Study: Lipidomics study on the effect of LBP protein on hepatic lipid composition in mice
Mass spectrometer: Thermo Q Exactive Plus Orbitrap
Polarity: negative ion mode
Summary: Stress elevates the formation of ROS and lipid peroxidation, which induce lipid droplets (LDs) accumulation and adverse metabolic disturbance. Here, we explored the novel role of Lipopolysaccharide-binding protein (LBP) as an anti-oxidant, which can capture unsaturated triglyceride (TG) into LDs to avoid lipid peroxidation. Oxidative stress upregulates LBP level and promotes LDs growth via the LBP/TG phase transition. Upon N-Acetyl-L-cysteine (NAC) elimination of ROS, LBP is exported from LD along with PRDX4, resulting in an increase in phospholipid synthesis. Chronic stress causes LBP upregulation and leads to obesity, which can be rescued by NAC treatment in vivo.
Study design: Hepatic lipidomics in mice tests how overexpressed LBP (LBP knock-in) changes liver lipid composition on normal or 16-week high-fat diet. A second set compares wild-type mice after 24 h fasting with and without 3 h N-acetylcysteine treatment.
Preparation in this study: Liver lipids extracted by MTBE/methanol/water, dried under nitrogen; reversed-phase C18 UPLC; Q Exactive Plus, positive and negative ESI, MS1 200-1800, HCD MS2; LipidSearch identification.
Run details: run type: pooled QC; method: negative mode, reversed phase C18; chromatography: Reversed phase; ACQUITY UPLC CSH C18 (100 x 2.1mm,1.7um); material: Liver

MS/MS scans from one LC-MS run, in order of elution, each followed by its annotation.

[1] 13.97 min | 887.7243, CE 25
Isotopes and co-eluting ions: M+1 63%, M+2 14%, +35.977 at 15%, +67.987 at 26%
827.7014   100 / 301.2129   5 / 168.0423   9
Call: [M+HCOO]- of SM 44:1;O2, C49H99N2O6P (rule-based lipid annotation).

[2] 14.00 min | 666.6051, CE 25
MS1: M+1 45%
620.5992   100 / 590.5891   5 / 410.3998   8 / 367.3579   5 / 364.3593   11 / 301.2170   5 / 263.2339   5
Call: Composition C41H80NO5-; not identified further. Class: Sphingolipids. Confidence 1.00.

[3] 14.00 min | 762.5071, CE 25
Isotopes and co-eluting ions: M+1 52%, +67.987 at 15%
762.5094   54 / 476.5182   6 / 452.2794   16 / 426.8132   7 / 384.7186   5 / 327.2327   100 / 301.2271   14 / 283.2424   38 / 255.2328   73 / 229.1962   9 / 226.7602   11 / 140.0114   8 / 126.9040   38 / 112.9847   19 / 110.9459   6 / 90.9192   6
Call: Head-group and chain ions give phosphatidylethanolamine: PE 16:0_22:6, C43H74NO8P, [M-H]-.

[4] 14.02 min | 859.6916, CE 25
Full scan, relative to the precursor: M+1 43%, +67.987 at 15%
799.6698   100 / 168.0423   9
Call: SM 42:1;O2, C47H95N2O6P, [M+HCOO]-; sphingomyelin by its class-specific fragments. Sum composition; the individual chains are not resolved.

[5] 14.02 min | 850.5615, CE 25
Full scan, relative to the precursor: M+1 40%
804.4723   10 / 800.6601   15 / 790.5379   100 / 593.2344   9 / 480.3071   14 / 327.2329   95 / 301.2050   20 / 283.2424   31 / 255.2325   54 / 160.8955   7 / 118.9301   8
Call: Fragments are those of a phosphatidylcholine. Mass fits PC 16:0_22:6, C46H80NO8P, as [M+HCOO]-.

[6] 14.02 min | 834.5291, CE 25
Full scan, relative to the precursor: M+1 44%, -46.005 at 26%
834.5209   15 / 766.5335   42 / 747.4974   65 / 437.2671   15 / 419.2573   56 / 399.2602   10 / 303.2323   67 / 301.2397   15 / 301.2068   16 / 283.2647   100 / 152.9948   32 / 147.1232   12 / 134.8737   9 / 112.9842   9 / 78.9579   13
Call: Composition C46H77NO10P-; not identified further. Confidence 1.00.

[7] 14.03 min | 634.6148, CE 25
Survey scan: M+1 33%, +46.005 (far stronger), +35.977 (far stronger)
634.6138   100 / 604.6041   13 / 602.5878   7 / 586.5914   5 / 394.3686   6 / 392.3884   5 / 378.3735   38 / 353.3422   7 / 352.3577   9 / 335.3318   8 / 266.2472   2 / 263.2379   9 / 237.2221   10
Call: Composition C41H80NO3-; not identified further. Confidence 1.00.

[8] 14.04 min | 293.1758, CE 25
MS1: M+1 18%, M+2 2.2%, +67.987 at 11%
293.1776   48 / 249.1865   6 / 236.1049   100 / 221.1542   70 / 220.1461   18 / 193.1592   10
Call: Composition C17H25O4-; not identified further. Confidence 1.00.

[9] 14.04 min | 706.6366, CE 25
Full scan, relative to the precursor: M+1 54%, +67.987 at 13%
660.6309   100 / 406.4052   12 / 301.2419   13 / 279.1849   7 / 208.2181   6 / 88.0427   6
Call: Composition C44H84NO5-; not identified further. Confidence 0.93.

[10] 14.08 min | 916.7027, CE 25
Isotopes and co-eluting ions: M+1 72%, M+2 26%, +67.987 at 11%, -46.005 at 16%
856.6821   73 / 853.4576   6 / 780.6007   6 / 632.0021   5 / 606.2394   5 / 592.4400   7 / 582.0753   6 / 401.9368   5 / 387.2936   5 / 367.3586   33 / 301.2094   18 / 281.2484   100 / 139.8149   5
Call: [M+HCOO]- of PC 18:1_24:0, C50H98NO8P (rule-based lipid annotation).

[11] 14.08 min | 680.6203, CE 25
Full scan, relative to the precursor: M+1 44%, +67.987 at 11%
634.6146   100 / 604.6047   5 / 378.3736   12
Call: Composition C42H82NO5-; not identified further. Class: Sphingolipids. Confidence 1.00.

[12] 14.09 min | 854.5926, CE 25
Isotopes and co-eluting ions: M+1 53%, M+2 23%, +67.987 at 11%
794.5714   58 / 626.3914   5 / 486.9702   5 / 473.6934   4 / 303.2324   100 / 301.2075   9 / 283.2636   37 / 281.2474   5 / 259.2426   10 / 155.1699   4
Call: Level 3: PC 18:0_20:4 | C46H84NO8P | [M+HCOO]-. Chain lengths come from the fragments; sn-positions and double-bond positions are open.

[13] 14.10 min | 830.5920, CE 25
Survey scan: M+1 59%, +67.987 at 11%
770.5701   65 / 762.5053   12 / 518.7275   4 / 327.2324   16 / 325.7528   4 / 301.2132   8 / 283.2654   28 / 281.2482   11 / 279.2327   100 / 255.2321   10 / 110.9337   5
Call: PC 36:2, C44H84NO8P, [M+HCOO]-; phosphatidylcholine by its class-specific fragments.

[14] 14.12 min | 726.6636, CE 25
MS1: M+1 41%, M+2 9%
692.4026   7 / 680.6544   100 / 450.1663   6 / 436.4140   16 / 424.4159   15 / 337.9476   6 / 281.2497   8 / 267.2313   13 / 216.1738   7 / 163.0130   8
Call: Composition C44H88NO6-; not identified further. Class: Sphingolipids. Confidence 1.00.

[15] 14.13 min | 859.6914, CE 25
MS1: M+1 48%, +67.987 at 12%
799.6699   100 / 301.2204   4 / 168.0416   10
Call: Lipid: SM 42:1;O2 (C47H95N2O6P, [M+HCOO]-).

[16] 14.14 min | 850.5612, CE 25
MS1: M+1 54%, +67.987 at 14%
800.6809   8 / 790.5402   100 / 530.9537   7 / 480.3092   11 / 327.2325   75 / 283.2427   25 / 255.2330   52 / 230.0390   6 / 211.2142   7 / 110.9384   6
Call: Level 3: PC 16:0_22:6 | C46H80NO8P | [M+HCOO]-.

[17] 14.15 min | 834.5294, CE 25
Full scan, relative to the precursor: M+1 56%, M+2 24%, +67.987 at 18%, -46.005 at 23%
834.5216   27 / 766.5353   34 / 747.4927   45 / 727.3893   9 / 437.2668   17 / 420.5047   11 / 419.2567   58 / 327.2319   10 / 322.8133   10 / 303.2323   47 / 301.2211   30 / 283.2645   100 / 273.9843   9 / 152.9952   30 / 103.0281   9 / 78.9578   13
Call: phosphatidylserine; PS 18:0_22:6; C46H78NO10P; [M-H]-.

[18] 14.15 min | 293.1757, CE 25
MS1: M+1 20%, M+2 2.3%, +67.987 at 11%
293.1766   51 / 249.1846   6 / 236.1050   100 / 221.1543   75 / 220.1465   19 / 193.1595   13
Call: Composition C17H25O4-; not identified further. Confidence 1.00.
